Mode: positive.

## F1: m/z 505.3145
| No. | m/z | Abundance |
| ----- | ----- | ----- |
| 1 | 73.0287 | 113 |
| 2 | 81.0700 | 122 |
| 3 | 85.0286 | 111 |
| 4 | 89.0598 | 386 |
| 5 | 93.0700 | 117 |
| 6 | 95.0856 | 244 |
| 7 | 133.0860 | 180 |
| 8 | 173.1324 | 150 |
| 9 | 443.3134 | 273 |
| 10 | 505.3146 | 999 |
Ion C27H46NaO7+, likely [M+Na]+ of C27H46O7; structure open. It comes off at 290 s.
Fragment ions: 505.3146 = C27H46NaO7+ (precursor); 443.3134 = C26H44NaO4+ (CH2O3 lost); 173.1324 = C13H17+; 95.0856 = C7H11+; 93.0700 = C7H9+; 85.0286 = C4H5O2+; 81.0700 = C6H9+; 73.0287 = C3H5O2+

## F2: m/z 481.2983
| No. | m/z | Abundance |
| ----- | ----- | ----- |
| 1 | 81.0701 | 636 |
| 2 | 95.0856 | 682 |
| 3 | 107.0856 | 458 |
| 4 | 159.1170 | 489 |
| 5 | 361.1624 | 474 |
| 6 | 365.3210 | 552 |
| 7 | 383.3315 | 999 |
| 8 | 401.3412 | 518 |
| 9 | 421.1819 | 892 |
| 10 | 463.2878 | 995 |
Ion C27H45O5S+, likely [M+H-2H2O]+ of C27H48O7S; structure open. It comes off at 303 s.
Fragment ions: 463.2878 = C27H43O4S+ (H2O lost); 401.3412 = C27H45O2+ (SO3 lost); 383.3315 = C27H43O+ (H2O4S lost); 159.1170 = C12H15+; 107.0856 = C8H11+; 95.0856 = C7H11+; 81.0701 = C6H9+
Chance of each structure for C27H48O7S [M+H-2H2O]+: CC(CCCC(C)C1CCC2C3C(O)CC4CC(O)CCC4(C)C3CC(O)C12C)COS(=O)(=O)O (in silico): 0.10; not listed: 0.90

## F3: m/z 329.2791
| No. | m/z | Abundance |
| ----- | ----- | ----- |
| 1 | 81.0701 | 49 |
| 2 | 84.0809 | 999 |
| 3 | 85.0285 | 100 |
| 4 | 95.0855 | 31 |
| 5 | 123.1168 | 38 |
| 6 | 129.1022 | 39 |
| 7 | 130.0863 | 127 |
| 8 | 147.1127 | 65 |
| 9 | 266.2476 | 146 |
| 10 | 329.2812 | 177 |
Ion C18H37N2O3+, likely [M+H]+ of C18H36N2O3; structure open. It comes off at 310 s.
Fragment ions: 329.2812 = C18H37N2O3+ (precursor); 266.2476 = C17H32NO+ (CH5NO2 lost); 147.1127 = C6H15N2O2+; 130.0863 = C6H12NO2+; 85.0285 = C4H5O2+; 84.0809 = C5H10N+; 81.0701 = C6H9+
Chance of each structure for C18H36N2O3 [M+H]+: Lauroyl Lysine, CCCCCCCCCCCC(=O)NCCCCC(N)C(=O)O: 0.19; Lys-C12:0, CCCCCCCCCCCC(=O)NC(CCCCN)C(=O)O: 0.08; not listed: 0.73

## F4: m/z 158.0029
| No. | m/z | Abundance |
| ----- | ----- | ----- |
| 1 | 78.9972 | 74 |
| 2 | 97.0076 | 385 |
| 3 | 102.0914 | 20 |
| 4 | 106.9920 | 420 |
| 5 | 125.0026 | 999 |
Unknown. It comes off at 311 s.

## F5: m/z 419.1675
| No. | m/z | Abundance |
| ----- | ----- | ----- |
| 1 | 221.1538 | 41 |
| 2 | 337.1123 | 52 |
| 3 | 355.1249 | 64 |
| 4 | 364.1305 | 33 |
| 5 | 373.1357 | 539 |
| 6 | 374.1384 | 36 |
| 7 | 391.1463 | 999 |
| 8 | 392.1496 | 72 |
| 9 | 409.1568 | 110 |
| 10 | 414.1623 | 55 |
Not annotated. It comes off at 313 s.

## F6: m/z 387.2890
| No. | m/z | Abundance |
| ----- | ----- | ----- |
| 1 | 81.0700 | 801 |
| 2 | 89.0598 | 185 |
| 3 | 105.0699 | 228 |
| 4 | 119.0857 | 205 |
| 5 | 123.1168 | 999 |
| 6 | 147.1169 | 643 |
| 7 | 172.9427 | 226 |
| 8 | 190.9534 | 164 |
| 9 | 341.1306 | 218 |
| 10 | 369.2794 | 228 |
The ion is C25H39O3+. Class: Prenol lipids. It comes off at 317 s.
Fragment ions: 369.2794 = C25H37O2+ (H2O lost); 147.1169 = C11H15+; 123.1168 = C9H15+; 119.0857 = C9H11+; 105.0699 = C8H9+; 81.0700 = C6H9+

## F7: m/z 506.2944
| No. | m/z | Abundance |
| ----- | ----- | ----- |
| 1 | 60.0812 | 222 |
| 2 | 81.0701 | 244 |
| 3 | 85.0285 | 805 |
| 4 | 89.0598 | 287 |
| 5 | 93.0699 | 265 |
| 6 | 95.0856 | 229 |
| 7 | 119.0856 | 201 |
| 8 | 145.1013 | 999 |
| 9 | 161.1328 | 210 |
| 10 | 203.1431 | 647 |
The ion is C24H44NO10+. It comes off at 321 s.
Fragment ions: 203.1431 = C14H19O+; 161.1328 = C12H17+; 145.1013 = C11H13+; 119.0856 = C9H11+; 95.0856 = C7H11+; 93.0699 = C7H9+; 89.0598 = C4H9O2+; 85.0285 = C4H5O2+; 81.0701 = C6H9+

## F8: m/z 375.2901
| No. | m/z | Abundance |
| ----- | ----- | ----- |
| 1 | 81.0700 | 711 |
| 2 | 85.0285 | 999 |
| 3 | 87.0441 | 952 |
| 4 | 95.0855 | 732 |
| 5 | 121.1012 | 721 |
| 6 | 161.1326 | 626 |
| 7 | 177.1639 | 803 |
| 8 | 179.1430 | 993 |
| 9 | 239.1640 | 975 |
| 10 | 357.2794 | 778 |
The ion is C24H39O3+. Class: Steroids and steroid derivatives. It comes off at 324 s.
Fragment ions: 357.2794 = C24H37O2+ (H2O lost); 239.1640 = C14H23O3+; 179.1430 = C12H19O+; 177.1639 = C13H21+; 161.1326 = C12H17+; 121.1012 = C9H13+; 95.0855 = C7H11+; 87.0441 = C4H7O2+; 85.0285 = C4H5O2+; 81.0700 = C6H9+

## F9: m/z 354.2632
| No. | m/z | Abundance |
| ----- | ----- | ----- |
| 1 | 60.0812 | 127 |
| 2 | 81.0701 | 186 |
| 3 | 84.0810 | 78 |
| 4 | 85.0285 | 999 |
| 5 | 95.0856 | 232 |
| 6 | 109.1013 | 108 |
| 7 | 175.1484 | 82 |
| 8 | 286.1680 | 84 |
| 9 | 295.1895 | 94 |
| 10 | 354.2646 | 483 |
acylcarnitine; CAR 13:2; C20H35NO4; [M+H]+. It comes off at 328 s.
Fragment ions: 354.2646 = C20H36NO4+ (precursor); 295.1895 = C17H27O4+ (C3H9N lost); 175.1484 = C13H19+; 109.1013 = C8H13+; 95.0856 = C7H11+; 85.0285 = C4H5O2+; 84.0810 = C5H10N+; 81.0701 = C6H9+; 60.0812 = C3H10N+

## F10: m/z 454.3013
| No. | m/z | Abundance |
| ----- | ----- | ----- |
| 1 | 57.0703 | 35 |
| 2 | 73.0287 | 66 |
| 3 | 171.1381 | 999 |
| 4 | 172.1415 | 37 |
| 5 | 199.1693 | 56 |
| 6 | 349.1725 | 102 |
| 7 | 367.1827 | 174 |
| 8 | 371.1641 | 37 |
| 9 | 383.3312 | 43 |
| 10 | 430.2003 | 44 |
Ion C21H44NO9+, likely [M+NH4]+ of C21H40O9; structure open. It comes off at 345 s.
Fragment ions: 199.1693 = C12H23O2+; 171.1381 = C10H19O2+; 73.0287 = C3H5O2+
Chance of each structure for C21H40O9 [M+NH4]+: CCCCCCCC(=O)OCCOCCOCCOCCOCCOCCC(=O)O: 0.13; CCCCC(CC)C(=O)OCCOCCOCCOCCOCCOCCC(=O)O: 0.06; CCCCCCCC(=O)OCCOCCOCCOCCOCCOCC(=O)OC: 0.04; not listed: 0.77

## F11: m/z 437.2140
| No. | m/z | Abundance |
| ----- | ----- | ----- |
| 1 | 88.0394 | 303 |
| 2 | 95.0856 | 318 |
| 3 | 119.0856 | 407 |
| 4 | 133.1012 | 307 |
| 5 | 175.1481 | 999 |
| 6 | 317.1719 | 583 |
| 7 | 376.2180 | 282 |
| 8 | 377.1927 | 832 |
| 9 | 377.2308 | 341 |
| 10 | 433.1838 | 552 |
Ion C21H34NaO8+, likely [M+Na]+ of C21H34O8; structure open. It comes off at 350 s.
Fragment ions: 377.1927 = C19H30NaO6+ (C2H4O2 lost); 317.1719 = C17H26NaO4+; 175.1481 = C13H19+; 119.0856 = C9H11+; 95.0856 = C7H11+

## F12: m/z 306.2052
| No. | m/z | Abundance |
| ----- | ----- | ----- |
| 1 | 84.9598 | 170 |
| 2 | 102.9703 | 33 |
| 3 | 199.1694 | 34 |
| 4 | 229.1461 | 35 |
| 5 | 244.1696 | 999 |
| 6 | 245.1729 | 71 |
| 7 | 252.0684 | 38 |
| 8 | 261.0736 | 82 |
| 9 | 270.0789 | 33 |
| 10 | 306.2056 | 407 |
The ion is C18H28NO3+. Possibly formed in the source. It comes off at 357 s.
Fragment ions: 306.2056 = C18H28NO3+ (precursor); 244.1696 = C16H22NO+ (C2H6O2 lost)

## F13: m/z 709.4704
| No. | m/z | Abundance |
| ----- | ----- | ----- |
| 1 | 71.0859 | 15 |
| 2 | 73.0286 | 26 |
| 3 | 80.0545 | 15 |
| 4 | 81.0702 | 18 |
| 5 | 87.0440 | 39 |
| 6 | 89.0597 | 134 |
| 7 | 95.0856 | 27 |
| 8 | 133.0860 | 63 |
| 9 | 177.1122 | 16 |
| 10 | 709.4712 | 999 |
Ion C34H70NaO13+, likely [M+Na]+ of C34H70O13; structure open. Another ion of the same compound would help confirm this. It comes off at 371 s.
Fragment ions: 709.4712 = C34H70NaO13+ (precursor); 177.1122 = C8H17O4+; 95.0856 = C7H11+; 89.0597 = C4H9O2+; 87.0440 = C4H7O2+; 81.0702 = C6H9+; 73.0286 = C3H5O2+; 71.0859 = C5H11+

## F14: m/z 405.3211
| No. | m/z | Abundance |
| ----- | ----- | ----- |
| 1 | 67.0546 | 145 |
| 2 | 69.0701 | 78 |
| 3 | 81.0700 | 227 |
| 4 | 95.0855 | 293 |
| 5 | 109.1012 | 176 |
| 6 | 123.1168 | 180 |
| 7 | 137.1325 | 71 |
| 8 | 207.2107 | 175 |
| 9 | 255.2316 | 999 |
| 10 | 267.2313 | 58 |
The ion is C22H45O6+. Another ion of the same compound would help confirm this. It comes off at 446 s.
Fragment ions: 255.2316 = C16H31O2+; 207.2107 = C15H27+; 137.1325 = C10H17+; 123.1168 = C9H15+; 109.1012 = C8H13+; 95.0855 = C7H11+; 81.0700 = C6H9+; 69.0701 = C5H9+; 67.0546 = C5H7+

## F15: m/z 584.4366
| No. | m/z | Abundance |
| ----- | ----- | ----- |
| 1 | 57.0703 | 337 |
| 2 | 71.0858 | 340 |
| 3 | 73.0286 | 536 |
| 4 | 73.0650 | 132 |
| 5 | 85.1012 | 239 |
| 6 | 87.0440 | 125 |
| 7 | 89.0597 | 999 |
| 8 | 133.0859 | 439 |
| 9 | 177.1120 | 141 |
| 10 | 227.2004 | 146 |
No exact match. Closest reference: Polidocanol, CCCCCCCCCCCCOCCOCCOCCOCCOCCOCCOCCOCCOCCO ([M+NH4]+ 600.4681), shifted by -16.0313 (-CH4). So [M+NH4]+ of C29H58O10. The formula is firmer than the structure. It comes off at 448 s.
Fragment ions: 177.1120 = C8H17O4+; 89.0597 = C4H9O2+; 87.0440 = C4H7O2+; 85.1012 = C6H13+; 73.0650 = C4H9O+; 73.0286 = C3H5O2+; 71.0858 = C5H11+; 57.0703 = C4H9+

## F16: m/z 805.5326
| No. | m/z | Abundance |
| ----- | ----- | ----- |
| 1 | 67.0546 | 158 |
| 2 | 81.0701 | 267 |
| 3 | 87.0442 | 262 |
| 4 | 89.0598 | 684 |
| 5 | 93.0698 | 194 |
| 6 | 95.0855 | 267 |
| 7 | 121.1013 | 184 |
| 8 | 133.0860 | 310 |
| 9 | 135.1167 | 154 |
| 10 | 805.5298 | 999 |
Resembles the [M+H]+ spectrum of Mogroside IIA1 (CC(CCC(OC1OC(COC2OC(CO)C(O)C(O)C2O)C(O)C(O)C1O)C(C)(C)O)C1CCC2(C)C3CC=C4C(CCC(O)C4(C)C)C3(C)C(O)CC12C, m/z 801.4995); the precursor differs by +H4. So [M+H]+ of C42H76O14. The scaffold is a hypothesis. It comes off at 478 s.
Fragment ions: 805.5298 = C42H77O14+ (precursor); 135.1167 = C10H15+; 121.1013 = C9H13+; 95.0855 = C7H11+; 93.0698 = C7H9+; 89.0598 = C4H9O2+; 81.0701 = C6H9+; 67.0546 = C5H7+

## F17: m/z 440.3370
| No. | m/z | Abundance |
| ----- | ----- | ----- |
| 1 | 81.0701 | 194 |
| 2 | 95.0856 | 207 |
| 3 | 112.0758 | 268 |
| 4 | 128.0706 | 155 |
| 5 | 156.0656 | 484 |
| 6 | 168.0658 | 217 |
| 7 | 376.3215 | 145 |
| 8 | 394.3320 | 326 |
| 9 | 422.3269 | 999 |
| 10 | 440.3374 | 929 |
The ion is C25H46NO5+. It comes off at 503 s.
Fragment ions: 440.3374 = C25H46NO5+ (precursor); 422.3269 = C25H44NO4+ (H2O lost); 394.3320 = C24H44NO3+ (CH2O2 lost); 376.3215 = C24H42NO2+ (CH2O2 + H2O lost); 168.0658 = C8H10NO3+; 156.0656 = C7H10NO3+; 128.0706 = C6H10NO2+; 112.0758 = C6H10NO+; 95.0856 = C7H11+; 81.0701 = C6H9+

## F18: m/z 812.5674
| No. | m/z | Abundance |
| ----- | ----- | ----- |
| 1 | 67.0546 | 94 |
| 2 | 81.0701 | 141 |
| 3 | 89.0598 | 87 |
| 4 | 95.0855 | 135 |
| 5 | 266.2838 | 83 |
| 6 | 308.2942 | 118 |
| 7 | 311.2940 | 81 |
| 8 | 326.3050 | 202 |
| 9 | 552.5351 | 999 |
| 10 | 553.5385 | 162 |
Ion C41H83NO12P+, likely [M+H]+ of C41H82NO12P; structure open. It comes off at 514 s.
Fragment ions: 552.5351 = C35H70NO3+; 326.3050 = C20H40NO2+; 311.2940 = C20H39O2+; 308.2942 = C20H38NO+; 266.2838 = C18H36N+; 95.0855 = C7H11+; 81.0701 = C6H9+; 67.0546 = C5H7+

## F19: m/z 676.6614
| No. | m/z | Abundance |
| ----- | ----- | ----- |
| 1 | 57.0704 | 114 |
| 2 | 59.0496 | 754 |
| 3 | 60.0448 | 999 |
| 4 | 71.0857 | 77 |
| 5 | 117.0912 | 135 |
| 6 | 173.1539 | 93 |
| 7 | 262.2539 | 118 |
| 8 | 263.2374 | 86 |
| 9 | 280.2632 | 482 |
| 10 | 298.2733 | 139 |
The ion is C44H86NO3+. It comes off at 566 s.
Fragment ions: 298.2733 = C18H36NO2+; 280.2632 = C18H34NO+; 263.2374 = C18H31O+; 262.2539 = C18H32N+; 173.1539 = C10H21O2+; 117.0912 = C6H13O2+; 71.0857 = C5H11+; 60.0448 = C2H6NO+; 59.0496 = C3H7O+; 57.0704 = C4H9+

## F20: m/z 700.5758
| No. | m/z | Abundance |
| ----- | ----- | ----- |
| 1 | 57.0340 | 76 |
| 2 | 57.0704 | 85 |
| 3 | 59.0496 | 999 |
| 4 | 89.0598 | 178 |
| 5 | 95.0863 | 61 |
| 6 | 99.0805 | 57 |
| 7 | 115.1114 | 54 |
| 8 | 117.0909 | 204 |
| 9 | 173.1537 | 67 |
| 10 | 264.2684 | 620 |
Fragments are those of a hexosylceramide. Mass fits HexCer 18:1;O2/16:0, C40H77NO8, as [M+H]+. It comes off at 569 s.
Fragment ions: 264.2684 = C18H34N+; 173.1537 = C10H21O2+; 117.0909 = C6H13O2+; 115.1114 = C7H15O+; 99.0805 = C6H11O+; 95.0863 = C7H11+; 59.0496 = C3H7O+; 57.0704 = C4H9+; 57.0340 = C3H5O+

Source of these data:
Source: Homo sapiens
Instrument: Q Exactive
Study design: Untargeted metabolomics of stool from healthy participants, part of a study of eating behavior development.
Material: stool
Clinical group: healthy
Method: C18 RP-UHPLC, Q Exactive, positive mode
Extract: ethanol-water (9:1)
Project: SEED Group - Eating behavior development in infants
